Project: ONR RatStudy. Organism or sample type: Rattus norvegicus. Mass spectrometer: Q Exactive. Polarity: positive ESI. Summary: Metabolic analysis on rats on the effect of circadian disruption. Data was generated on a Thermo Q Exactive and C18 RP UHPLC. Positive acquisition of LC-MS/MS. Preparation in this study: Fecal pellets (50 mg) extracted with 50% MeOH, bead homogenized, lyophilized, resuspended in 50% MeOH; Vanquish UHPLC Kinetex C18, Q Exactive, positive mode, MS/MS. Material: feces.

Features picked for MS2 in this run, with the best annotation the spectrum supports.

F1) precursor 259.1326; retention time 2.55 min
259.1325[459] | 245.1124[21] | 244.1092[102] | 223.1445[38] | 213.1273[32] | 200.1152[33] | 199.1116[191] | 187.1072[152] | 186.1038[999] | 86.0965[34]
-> The ion is C16H19O3+. Estimated probability 0.99.
Assigned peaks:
  m/z 186.1038 C13H14O+•
  m/z 199.1116 C14H15O+ (loss of C2H4O2)
  m/z 244.1092 C15H16O3+•
  m/z 259.1325 C16H19O3+ precursor

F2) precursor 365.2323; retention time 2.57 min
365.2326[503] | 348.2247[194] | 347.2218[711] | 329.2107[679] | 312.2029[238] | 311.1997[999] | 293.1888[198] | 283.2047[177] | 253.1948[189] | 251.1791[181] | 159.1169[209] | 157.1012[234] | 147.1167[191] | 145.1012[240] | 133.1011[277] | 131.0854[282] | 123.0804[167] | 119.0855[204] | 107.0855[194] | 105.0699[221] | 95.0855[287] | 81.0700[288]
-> Ion C21H33O5+, likely [M+H]+ of C21H32O5; structure open. Estimated probability 0.84.
Chance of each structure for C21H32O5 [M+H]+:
  0.27 3a,11b,21-Trihydroxy-20-oxo-5b-pregnan-18-al, CC12CCC(O)CC1CCC1C2C(O)CC2(C=O)C(C(=O)CO)CCC12
  0.16 Tetrahydrocortisone, CC12CCC(O)CC1CCC1C2C(=O)CC2(C)C1CCC2(O)C(=O)CO
  0.05 Tetrahydroaldosterone, CC12CCC(O)CC1CCC1C2C2CC3(C(O)O2)C(C(=O)CO)CCC13
  0.52 not listed
Assigned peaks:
  m/z 81.0700 C6H9+
  m/z 95.0855 C7H11+
  m/z 105.0699 C8H9+
  m/z 107.0855 C8H11+
  m/z 119.0855 C9H11+
  m/z 123.0804 C8H11O+
  m/z 131.0854 C10H11+
  m/z 145.1012 C11H13+
  m/z 147.1167 C11H15+
  m/z 157.1012 C12H13+
  m/z 159.1169 C12H15+
  m/z 251.1791 C19H23+
  m/z 253.1948 C19H25+
  m/z 283.2047 C20H27O+ (loss of CH6O4)
  m/z 293.1888 C21H25O+ (loss of H8O4)
  m/z 311.1997 C21H27O2+ (loss of 3 H2O)
  m/z 329.2107 C21H29O3+ (loss of 2 H2O)
  m/z 347.2218 C21H31O4+ (loss of H2O)
  m/z 365.2326 C21H33O5+ precursor

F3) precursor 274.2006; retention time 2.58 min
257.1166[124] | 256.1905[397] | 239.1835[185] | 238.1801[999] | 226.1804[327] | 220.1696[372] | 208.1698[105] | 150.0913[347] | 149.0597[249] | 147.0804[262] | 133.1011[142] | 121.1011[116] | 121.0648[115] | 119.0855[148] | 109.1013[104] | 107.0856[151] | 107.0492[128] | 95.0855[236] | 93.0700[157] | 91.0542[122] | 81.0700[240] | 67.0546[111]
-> Ion C14H28NO4+, likely [M+H]+ of C14H27NO4; structure open. Estimated probability 0.78.
Assigned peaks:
  m/z 67.0546 C5H7+
  m/z 81.0700 C6H9+
  m/z 91.0542 C7H7+
  m/z 93.0700 C7H9+
  m/z 95.0855 C7H11+
  m/z 107.0492 C7H7O+
  m/z 107.0856 C8H11+
  m/z 109.1013 C8H13+
  m/z 119.0855 C9H11+
  m/z 121.0648 C8H9O+
  m/z 147.0804 C10H11O+
  m/z 149.0597 C9H9O2+
  m/z 150.0913 C9H12NO+
  m/z 208.1698 C13H22NO+ (loss of CH6O3)
  m/z 220.1696 C14H22NO+ (loss of 3 H2O)
  m/z 226.1804 C13H24NO2+ (loss of CH4O2)
  m/z 238.1801 C14H24NO2+ (loss of 2 H2O)
  m/z 256.1905 C14H26NO3+ (loss of H2O)

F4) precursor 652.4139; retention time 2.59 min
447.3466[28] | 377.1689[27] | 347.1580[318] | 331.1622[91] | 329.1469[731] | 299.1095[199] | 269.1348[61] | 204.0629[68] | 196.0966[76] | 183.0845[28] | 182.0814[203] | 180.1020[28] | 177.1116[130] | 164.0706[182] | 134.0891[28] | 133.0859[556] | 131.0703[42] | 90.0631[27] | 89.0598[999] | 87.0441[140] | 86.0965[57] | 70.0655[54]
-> The ion is C28H62NO15+. Class: Organooxygen compounds. Estimated probability 0.97.
Assigned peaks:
  m/z 87.0441 C4H7O2+
  m/z 89.0598 C4H9O2+
  m/z 131.0703 C6H11O3+
  m/z 164.0706 C9H10NO2+
  m/z 177.1116 C8H17O4+
  m/z 182.0814 C9H12NO3+
  m/z 196.0966 C10H14NO3+
  m/z 329.1469 C15H23NO7+•
  m/z 347.1580 C15H25NO8+•

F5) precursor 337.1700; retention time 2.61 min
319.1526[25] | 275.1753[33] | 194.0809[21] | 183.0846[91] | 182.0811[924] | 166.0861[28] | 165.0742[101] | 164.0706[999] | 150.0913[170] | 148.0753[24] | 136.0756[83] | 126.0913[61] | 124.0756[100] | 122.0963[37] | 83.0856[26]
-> No annotation.

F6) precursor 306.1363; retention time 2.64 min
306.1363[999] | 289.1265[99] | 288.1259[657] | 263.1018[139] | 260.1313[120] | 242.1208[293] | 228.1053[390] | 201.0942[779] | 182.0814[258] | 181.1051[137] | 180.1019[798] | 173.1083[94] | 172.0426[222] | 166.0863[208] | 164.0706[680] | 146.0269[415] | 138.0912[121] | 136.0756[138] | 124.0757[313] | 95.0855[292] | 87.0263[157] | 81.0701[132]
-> Ion C13H24NO5S+, likely [M+H]+ of C13H23NO5S; structure open. Estimated probability 0.92.
Assigned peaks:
  m/z 81.0701 C6H9+
  m/z 87.0263 C4H7S+
  m/z 95.0855 C7H11+
  m/z 124.0757 C7H10NO+
  m/z 136.0756 C8H10NO+
  m/z 138.0912 C8H12NO+
  m/z 146.0269 C5H8NO2S+
  m/z 164.0706 C9H10NO2+
  m/z 166.0863 C9H12NO2+
  m/z 172.0426 C7H10NO2S+
  m/z 180.1019 C10H14NO2+
  m/z 182.0814 C9H12NO3+
  m/z 201.0942 C10H17O2S+
  m/z 228.1053 C11H18NO2S+ (loss of C2H6O3)
  m/z 242.1208 C12H20NO2S+ (loss of CH2O2 + H2O)
  m/z 260.1313 C12H22NO3S+ (loss of CH2O2)
  m/z 288.1259 C13H22NO4S+ (loss of H2O)
  m/z 306.1363 C13H24NO5S+ precursor

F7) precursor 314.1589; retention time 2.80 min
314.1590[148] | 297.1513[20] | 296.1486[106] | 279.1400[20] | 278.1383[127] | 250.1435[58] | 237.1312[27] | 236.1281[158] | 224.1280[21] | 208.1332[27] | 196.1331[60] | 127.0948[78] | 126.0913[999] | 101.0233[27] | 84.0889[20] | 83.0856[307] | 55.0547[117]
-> The ion is C15H24NO6+. Class: Carboxylic acids and derivatives. Estimated probability 0.97.
Assigned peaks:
  m/z 55.0547 C4H7+
  m/z 83.0856 C6H11+
  m/z 126.0913 C7H12NO+
  m/z 196.1331 C11H18NO2+
  m/z 236.1281 C13H18NO3+ (loss of C2H6O3)
  m/z 250.1435 C14H20NO3+ (loss of CH2O2 + H2O)
  m/z 278.1383 C15H20NO4+ (loss of 2 H2O)
  m/z 296.1486 C15H22NO5+ (loss of H2O)
  m/z 314.1590 C15H24NO6+ precursor

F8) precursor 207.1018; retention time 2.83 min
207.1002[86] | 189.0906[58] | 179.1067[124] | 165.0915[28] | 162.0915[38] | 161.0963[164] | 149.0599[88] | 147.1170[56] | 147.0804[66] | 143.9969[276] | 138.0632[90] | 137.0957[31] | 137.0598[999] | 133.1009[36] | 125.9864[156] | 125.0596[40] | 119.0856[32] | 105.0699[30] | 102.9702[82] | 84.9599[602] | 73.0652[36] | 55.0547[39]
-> The ion is C12H15O3+. This ion alone may not settle the call. Estimated probability 0.96.
Assigned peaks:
  m/z 137.0598 C8H9O2+ (loss of C4H6O)
  m/z 147.0804 C10H11O+ (loss of C2H4O2)
  m/z 149.0599 C9H9O2+ (loss of C3H6O)
  m/z 161.0963 C11H13O+ (loss of CH2O2)
  m/z 179.1067 C11H15O2+ (loss of CO)
  m/z 189.0906 C12H13O2+ (loss of H2O)
  m/z 207.1002 C12H15O3+ precursor
